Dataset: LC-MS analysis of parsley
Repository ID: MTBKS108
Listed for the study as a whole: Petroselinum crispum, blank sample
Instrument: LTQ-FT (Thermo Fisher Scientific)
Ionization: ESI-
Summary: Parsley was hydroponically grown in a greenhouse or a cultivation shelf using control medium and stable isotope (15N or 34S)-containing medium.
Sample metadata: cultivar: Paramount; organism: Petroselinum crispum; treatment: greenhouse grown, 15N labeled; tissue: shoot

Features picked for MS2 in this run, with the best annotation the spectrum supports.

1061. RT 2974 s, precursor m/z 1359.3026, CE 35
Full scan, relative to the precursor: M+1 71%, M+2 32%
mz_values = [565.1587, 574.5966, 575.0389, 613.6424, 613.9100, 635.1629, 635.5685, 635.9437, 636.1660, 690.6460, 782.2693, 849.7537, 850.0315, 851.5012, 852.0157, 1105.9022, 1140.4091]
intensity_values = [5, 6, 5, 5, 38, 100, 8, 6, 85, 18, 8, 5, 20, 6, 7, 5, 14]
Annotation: Not annotated.

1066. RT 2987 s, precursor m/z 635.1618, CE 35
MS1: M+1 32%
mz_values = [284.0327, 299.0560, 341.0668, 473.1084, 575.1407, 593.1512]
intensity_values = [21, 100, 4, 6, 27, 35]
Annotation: The ion is C29H31O16-. Class: Flavonoids. Estimated probability 1.00.
Fragment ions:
m/z 284.0327 C15H8O6-•
m/z 299.0560 C16H11O6-
m/z 341.0668 C18H13O7-
m/z 473.1084 C23H21O11-
m/z 575.1407 C27H27O14-
m/z 593.1512 C27H29O15-

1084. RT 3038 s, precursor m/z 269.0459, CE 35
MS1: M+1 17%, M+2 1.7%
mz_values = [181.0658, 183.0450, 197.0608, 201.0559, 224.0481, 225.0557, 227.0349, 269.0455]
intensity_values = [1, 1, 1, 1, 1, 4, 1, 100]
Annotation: The ion is C15H9O5-. Estimated probability 1.00.
Fragment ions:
m/z 181.0658 C13H9O-
m/z 183.0450 C12H7O2-
m/z 197.0608 C13H9O2-
m/z 224.0481 C14H8O3-•
m/z 225.0557 C14H9O3-
m/z 227.0349 C13H7O4-
m/z 269.0455 precursor

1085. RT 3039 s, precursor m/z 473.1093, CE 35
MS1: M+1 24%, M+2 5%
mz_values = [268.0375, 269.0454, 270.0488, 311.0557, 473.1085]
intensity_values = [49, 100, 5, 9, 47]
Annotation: Likely formula C23H22O11 ([M-H]-, ion C23H21O11-). Estimated probability 0.99.
Fragment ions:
m/z 268.0375 C15H8O5-•
m/z 269.0454 C15H9O5-
m/z 311.0557 C17H11O6-
m/z 473.1085 precursor

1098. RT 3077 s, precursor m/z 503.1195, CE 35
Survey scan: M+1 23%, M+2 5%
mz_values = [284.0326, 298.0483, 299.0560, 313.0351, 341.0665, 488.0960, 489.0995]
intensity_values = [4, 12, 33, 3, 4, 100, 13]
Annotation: Likely formula C24H24O12 ([M-H]-, ion C24H23O12-). Estimated probability 0.99.
Fragment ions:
m/z 298.0483 C16H10O6-•
m/z 299.0560 C16H11O6-
m/z 341.0665 C18H13O7-
m/z 488.0960 C23H20O12-•

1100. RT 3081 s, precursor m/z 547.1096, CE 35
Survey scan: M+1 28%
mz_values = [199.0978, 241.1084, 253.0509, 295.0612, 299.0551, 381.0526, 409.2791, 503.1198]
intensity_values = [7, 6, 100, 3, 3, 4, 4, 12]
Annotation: The ion is C25H23O14-. Estimated probability 0.96.
Ranked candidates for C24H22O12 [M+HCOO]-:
30% Malonyldaidzin, O=C(O)CC(=O)OCC1OC(Oc2ccc3c(=O)c(-c4ccc(O)cc4)coc3c2)C(O)C(O)C1O
70% none of these
Fragment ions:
m/z 199.0978 C10H15O4-
m/z 253.0509 C15H9O4-
m/z 503.1198 C24H23O12-

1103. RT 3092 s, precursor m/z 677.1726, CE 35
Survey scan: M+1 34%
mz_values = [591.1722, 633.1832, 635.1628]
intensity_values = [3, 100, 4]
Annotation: Tentative composition C31H33O17-. Estimated probability 0.65.
Fragment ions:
m/z 633.1832 C30H33O15-

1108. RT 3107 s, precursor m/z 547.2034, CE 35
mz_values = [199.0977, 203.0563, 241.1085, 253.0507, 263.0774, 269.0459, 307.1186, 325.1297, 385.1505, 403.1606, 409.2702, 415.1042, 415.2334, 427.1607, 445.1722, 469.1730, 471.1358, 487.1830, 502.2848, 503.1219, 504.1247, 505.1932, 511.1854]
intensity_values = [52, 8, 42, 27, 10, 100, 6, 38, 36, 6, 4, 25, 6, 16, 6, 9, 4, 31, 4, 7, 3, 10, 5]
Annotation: The ion is C24H35O14-. Estimated probability 0.99.
Fragment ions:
m/z 199.0977 C10H15O4-
m/z 203.0563 C8H11O6-
m/z 241.1085 C12H17O5-
m/z 253.0507 C15H9O4-
m/z 263.0774 C10H15O8-
m/z 269.0459 C15H9O5-
m/z 307.1186 C16H19O6-
m/z 325.1297 C16H21O7-
m/z 385.1505 C18H25O9-
m/z 403.1606 C18H27O10-
m/z 415.1042 C21H19O9-
m/z 415.2334 C21H35O8-
m/z 427.1607 C20H27O10-
m/z 445.1722 C20H29O11-
m/z 469.1730 C22H29O11-
m/z 487.1830 C22H31O12-
m/z 505.1932 C22H33O13-
